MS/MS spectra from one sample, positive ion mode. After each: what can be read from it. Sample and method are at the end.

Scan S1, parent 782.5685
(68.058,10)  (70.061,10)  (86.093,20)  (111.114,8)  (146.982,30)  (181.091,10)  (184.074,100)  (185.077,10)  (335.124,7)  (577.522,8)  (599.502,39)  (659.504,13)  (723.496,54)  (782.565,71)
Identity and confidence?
The ion is C42H82NNaO8P+. Confidence 0.97. Observed at 920 s.

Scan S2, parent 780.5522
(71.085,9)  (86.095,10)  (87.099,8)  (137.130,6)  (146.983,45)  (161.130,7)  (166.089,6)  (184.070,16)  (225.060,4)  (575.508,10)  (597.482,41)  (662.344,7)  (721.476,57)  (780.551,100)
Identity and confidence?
Likely formula C42H80NO8P ([M+Na]+, ion C42H80NNaO8P+). Likely class: Glycerophospholipids. Confidence 0.93. Observed at 935 s.

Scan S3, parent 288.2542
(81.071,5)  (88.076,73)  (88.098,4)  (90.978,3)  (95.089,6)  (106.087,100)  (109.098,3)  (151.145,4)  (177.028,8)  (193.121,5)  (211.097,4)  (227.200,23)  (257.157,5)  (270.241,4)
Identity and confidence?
C16H33NO3, seen as [M+H]+. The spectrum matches Lauryl diethanolamide, C(CCCCCCCCC)CC(=O)N(CCO)CCO (MSI level 2). The spectrum does not place double bonds or branches. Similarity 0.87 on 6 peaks. Observed at 939 s.

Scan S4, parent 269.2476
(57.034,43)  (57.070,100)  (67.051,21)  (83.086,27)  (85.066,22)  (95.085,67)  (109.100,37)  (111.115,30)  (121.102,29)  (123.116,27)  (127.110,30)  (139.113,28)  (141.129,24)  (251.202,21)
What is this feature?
The ion is C17H33O2+. Confidence 0.99. Observed at 947 s.

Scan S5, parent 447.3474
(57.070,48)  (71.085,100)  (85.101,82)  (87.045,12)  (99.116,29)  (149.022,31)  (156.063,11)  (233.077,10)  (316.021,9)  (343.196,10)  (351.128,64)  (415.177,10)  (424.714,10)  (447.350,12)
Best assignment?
Likely formula C28H46O4 ([M+H]+, ion C28H47O4+). Confidence 0.93. Observed at 957 s.
Possible structures for C28H46O4 [M+H]+ (probability): bis(3,7-dimethyloctyl) benzene-1,2-dicarboxylate, CC(C)CCCC(C)CCOC(=O)c1ccccc1C(=O)OCCC(C)CCCC(C)C, p=0.05; bis(2-propylheptyl) benzene-1,2-dicarboxylate, CCCCCC(CCC)COC(=O)c1ccccc1C(=O)OCC(CCC)CCCCC, p=0.05; bis(7,7-dimethyloctyl) benzene-1,2-dicarboxylate, CC(C)(C)CCCCCCOC(=O)c1ccccc1C(=O)OCCCCCCC(C)(C)C, p=0.03; not listed, p=0.87

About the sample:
Instrument: 6545 Q-TOF LC/MS
Run type: blank
Project: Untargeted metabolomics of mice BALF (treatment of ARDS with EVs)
